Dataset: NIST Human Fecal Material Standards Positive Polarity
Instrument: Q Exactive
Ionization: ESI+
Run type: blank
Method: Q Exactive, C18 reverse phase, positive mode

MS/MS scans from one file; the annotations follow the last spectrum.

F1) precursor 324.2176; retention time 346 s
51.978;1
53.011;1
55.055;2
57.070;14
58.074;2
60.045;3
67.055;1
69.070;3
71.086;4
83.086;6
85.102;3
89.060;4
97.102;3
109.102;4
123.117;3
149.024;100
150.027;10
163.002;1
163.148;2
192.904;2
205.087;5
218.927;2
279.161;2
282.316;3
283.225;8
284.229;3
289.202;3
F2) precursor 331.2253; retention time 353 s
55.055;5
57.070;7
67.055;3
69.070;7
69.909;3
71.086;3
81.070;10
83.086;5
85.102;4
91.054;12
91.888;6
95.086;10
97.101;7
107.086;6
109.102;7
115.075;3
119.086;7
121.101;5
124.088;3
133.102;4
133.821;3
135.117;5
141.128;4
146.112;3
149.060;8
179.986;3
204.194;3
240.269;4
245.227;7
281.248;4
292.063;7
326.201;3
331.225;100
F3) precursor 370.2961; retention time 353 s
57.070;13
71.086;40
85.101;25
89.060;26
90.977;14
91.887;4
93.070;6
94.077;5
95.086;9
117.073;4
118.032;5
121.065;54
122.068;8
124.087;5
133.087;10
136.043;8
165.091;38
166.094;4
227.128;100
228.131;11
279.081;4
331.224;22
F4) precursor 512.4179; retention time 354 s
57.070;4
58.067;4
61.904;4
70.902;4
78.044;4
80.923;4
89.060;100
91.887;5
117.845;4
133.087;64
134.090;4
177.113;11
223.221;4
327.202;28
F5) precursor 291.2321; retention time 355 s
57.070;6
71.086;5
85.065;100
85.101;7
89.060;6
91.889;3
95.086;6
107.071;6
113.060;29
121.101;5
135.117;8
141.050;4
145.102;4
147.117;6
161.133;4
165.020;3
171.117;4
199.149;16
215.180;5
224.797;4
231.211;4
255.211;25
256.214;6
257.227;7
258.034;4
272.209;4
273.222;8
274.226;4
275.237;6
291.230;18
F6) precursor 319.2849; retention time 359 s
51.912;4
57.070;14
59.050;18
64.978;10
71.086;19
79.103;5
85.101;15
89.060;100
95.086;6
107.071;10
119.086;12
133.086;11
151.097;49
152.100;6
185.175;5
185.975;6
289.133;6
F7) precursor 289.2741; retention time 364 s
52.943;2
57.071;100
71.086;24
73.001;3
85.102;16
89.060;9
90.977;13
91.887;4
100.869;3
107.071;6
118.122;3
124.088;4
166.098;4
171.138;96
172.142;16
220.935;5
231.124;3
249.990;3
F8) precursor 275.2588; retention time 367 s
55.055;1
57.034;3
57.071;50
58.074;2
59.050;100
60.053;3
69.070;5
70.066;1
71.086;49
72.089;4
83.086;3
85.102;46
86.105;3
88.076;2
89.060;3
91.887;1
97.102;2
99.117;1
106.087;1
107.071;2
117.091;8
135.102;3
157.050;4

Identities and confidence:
F1 (324.2176): Ion C18H30NO4+, likely [M+NH4]+ of C18H26O4; structure open. Estimated probability 0.93.
Fragment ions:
  57.070: C4H9+
  71.086: C5H11+
  83.086: C6H11+
  149.024: C8H5O3+
F2 (331.2253): The ion is C19H32NaO3+. Another ion of the same compound would help confirm this.
Fragment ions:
  55.055: C4H7+
  57.070: C4H9+
  67.055: C5H7+
  69.070: C5H9+
  71.086: C5H11+
  81.070: C6H9+
  83.086: C6H11+
  85.102: C6H13+
  91.054: C7H7+
  95.086: C7H11+
  97.101: C7H13+
  107.086: C8H11+
  109.102: C8H13+
  115.075: C6H11O2+
  119.086: C9H11+
  121.101: C9H13+
  133.102: C10H13+
  135.117: C10H15+
  141.128: C9H17O+
  149.060: C9H9O2+
  245.227: C18H29+ loss of CH3NaO3
  331.225: C19H32NaO3+ precursor
F3 (370.2961): Ion C21H40NO4+, likely [M+NH4]+ of C21H36O4; structure open.
Fragment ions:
  57.070: C4H9+
  71.086: C5H11+
  85.101: C6H13+
  93.070: C7H9+
  95.086: C7H11+
  121.065: C8H9O+
  165.091: C10H13O2+
  227.128: C12H19O4+
Candidates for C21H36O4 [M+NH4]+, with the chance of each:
  CCCCCCC(C)(C)c1ccc(OCCOCCOCCO)cc1: 0.30
  something else: 0.70
F4 (512.4179): Ion C26H58NO8+, likely [M+NH4]+ of C26H54O8; structure open.
Fragment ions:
  57.070: C4H9+
  89.060: C4H9O2+
  133.087: C6H13O3+
  177.113: C8H17O4+
  327.202: C14H31O8+
Candidates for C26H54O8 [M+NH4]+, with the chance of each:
  Dodecylheptaglycol, CCCCCCCCCCCCOCCOCCOCCOCCOCCOCCOCCO: 0.30
  CCCCCCCCCCC(C)OCCOCCOCCOCCOCCOCCOCCO (in silico): 0.05
  something else: 0.65
F5 (291.2321): The ion is C19H31O2+. Estimated probability 0.99.
Fragment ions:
  57.070: C4H9+
  71.086: C5H11+
  85.065: C5H9O+
  85.101: C6H13+
  95.086: C7H11+
  113.060: C6H9O2+
  121.101: C9H13+
  135.117: C10H15+
  147.117: C11H15+
  215.180: C16H23+ loss of C3H8O2
  255.211: C19H27+ loss of 2 H2O
  273.222: C19H29O+ loss of H2O
  291.230: C19H31O2+ precursor
F6 (319.2849): C18H38O4, [M+H]+: Triethylene Glycol Monododecyl Ether or an isomer (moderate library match). CCCCCCCCCCCCOCCOCCOCCO The spectrum does not place double bonds or branches.
Fragment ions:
  57.070: C4H9+
  71.086: C5H11+
  85.101: C6H13+
  107.071: C4H11O3+
  151.097: C6H15O4+
F7 (289.2741): The ion is C17H37O3+. Another ion of the same compound would help confirm this. Estimated probability 0.94.
Fragment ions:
  57.071: C4H9+
  71.086: C5H11+
  85.102: C6H13+
  107.071: C4H11O3+
F8 (275.2588): Ion C16H35O3+, likely [M+H]+ of C16H34O3; structure open. Estimated probability 0.98.
Fragment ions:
  57.071: C4H9+
  59.050: C3H7O+
  69.070: C5H9+
  71.086: C5H11+
  85.102: C6H13+
  117.091: C6H13O2+
Candidates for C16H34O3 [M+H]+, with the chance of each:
  1-(1-decoxypropan-2-yloxy)propan-2-ol, CCCCCCCCCCOCC(C)OCC(C)O: 0.11
  CC(C)CCCC(C)CCOCC(C)OCC(C)O (in silico): 0.08
  something else: 0.81
